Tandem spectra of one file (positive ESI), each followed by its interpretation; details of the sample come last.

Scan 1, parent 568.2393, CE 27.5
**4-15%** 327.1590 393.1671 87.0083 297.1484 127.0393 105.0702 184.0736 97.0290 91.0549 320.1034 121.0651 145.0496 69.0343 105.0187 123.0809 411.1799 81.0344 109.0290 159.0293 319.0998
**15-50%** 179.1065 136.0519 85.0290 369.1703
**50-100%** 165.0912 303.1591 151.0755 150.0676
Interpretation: Ion C27H38NO12+, likely [M+NH4]+ of C27H34O12; structure open.
Annotated peaks: 411.1799: C24H27O6+; 369.1703: C22H25O5+; 327.1590: C20H23O4+; 303.1591: C18H23O4+; 297.1484: C19H21O3+; 179.1065: C11H15O2+; 165.0912: C10H13O2+; 159.0293: C6H7O5+; 151.0755: C9H11O2+; 150.0676: C9H10O2+•; 145.0496: C6H9O4+; 136.0519: C8H8O2+•; 127.0393: C6H7O3+; 123.0809: C8H11O+; 121.0651: C8H9O+; 109.0290: C6H5O2+; 105.0702: C8H9+; 105.0187: C3H5O4+; 97.0290: C5H5O2+; 91.0549: C7H7+; 87.0083: C3H3O3+; 85.0290: C4H5O2+; 81.0344: C5H5O+; 69.0343: C4H5O+

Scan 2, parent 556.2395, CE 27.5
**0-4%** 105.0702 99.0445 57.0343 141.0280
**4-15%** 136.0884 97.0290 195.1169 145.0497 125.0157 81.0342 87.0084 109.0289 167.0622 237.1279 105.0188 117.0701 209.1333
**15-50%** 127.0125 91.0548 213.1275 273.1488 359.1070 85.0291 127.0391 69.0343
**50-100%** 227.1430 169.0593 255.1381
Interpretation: The ion is C26H38NO12+.
Annotated peaks: 273.1488: C17H21O3+; 255.1381: C17H19O2+; 237.1279: C17H17O+; 227.1430: C16H19O+; 213.1275: C15H17O+; 209.1333: C16H17+; 195.1169: C15H15+; 145.0497: C6H9O4+; 136.0884: C9H12O+•; 127.0391: C6H7O3+; 117.0701: C9H9+; 109.0289: C6H5O2+; 105.0188: C3H5O4+; 97.0290: C5H5O2+; 91.0548: C7H7+; 87.0084: C3H3O3+; 85.0291: C4H5O2+; 81.0342: C5H5O+; 69.0343: C4H5O+

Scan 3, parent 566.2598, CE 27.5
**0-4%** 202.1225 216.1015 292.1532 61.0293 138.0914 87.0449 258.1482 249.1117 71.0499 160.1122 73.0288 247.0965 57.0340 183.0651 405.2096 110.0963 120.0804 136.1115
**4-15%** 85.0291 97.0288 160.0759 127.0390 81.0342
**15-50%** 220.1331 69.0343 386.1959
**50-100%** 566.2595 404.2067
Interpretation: Ion C28H40NO11+, likely [M+H]+ of C28H39NO11; structure open.
Annotated peaks: 566.2595: precursor; 404.2067: C22H30NO6+; 386.1959: C22H28NO5+; 220.1331: C13H18NO2+; 216.1015: C13H14NO2+; 202.1225: C13H16NO+; 160.0759: C10H10NO+; 127.0390: C6H7O3+; 97.0288: C5H5O2+; 85.0291: C4H5O2+; 81.0342: C5H5O+; 69.0343: C4H5O+; 61.0293: C2H5O2+

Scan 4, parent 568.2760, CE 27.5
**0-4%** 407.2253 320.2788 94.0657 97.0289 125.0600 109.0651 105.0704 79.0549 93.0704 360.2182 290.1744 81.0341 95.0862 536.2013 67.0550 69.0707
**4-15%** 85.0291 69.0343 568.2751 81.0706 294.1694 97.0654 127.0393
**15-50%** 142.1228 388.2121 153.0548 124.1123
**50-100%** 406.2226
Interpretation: Ion C28H42NO11+, likely [M+H]+ of C28H41NO11; structure open.
Annotated peaks: 568.2751: precursor; 406.2226: C22H32NO6+; 388.2121: C22H30NO5+; 294.1694: C16H24NO4+; 153.0548: C8H9O3+; 142.1228: C8H16NO+; 127.0393: C6H7O3+; 124.1123: C8H14N+; 97.0654: C6H9O+; 85.0291: C4H5O2+; 81.0706: C6H9+; 69.0343: C4H5O+

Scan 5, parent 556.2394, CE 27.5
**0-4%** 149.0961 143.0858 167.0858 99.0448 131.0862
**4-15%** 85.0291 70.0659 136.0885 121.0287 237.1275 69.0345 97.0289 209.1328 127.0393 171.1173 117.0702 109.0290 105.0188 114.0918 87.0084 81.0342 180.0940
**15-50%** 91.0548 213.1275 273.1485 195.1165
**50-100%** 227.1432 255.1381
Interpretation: Ion C26H38NO12+, likely [M+NH4]+ of C26H34O12; structure open.
Annotated peaks: 273.1485: C17H21O3+; 255.1381: C17H19O2+; 237.1275: C17H17O+; 227.1432: C16H19O+; 213.1275: C15H17O+; 209.1328: C16H17+; 195.1165: C15H15+; 171.1173: C13H15+; 136.0885: C9H12O+•; 127.0393: C6H7O3+; 121.0287: C7H5O2+; 117.0702: C9H9+; 109.0290: C6H5O2+; 105.0188: C3H5O4+; 97.0289: C5H5O2+; 91.0548: C7H7+; 87.0084: C3H3O3+; 85.0291: C4H5O2+; 81.0342: C5H5O+; 69.0345: C4H5O+

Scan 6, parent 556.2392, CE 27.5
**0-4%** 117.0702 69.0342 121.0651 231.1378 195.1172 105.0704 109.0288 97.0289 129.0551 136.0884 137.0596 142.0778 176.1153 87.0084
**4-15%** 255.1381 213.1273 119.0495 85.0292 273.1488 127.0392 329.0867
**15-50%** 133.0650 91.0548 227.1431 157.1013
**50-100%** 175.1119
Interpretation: Ion C26H38NO12+, likely [M+NH4]+ of C26H34O12; structure open.
Annotated peaks: 329.0867: C14H17O9+; 273.1488: C17H21O3+; 255.1381: C17H19O2+; 227.1431: C16H19O+; 213.1273: C15H17O+; 175.1119: C12H15O+; 157.1013: C12H13+; 133.0650: C9H9O+; 127.0392: C6H7O3+; 119.0495: C8H7O+; 91.0548: C7H7+; 85.0292: C4H5O2+

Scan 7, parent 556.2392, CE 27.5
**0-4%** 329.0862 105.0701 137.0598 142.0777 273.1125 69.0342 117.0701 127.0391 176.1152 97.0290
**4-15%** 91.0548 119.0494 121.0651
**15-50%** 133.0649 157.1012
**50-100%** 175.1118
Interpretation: Ion C26H38NO12+, likely [M+NH4]+ of C26H34O12; structure open.
Annotated peaks: 175.1118: C12H15O+; 157.1012: C12H13+; 133.0649: C9H9O+; 121.0651: C8H9O+; 119.0494: C8H7O+; 91.0548: C7H7+

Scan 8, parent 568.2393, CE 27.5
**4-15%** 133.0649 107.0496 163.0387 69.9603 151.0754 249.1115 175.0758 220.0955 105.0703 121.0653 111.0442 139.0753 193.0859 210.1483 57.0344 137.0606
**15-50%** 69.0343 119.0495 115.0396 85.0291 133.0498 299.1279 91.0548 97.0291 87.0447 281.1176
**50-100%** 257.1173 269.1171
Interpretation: Ion C27H38NO12+, likely [M+NH4]+ of C27H34O12; structure open.
Annotated peaks: 299.1279: C18H19O4+; 281.1176: C18H17O3+; 269.1171: C17H17O3+; 257.1173: C16H17O3+; 249.1115: C14H17O4+; 210.1483: C12H20NO2+; 193.0859: C11H13O3+; 175.0758: C11H11O2+; 163.0387: C9H7O3+; 151.0754: C9H11O2+; 139.0753: C8H11O2+; 137.0606: C8H9O2+; 133.0649: C9H9O+; 133.0498: C5H9O4+; 121.0653: C8H9O+; 119.0495: C8H7O+; 115.0396: C5H7O3+; 111.0442: C6H7O2+; 107.0496: C7H7O+; 105.0703: C8H9+; 97.0291: C5H5O2+; 91.0548: C7H7+; 87.0447: C4H7O2+; 85.0291: C4H5O2+; 69.0343: C4H5O+; 57.0344: C3H5O+

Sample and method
Species named by the depositors: Stemona japonica
Instrument: Q Exactive
Dataset: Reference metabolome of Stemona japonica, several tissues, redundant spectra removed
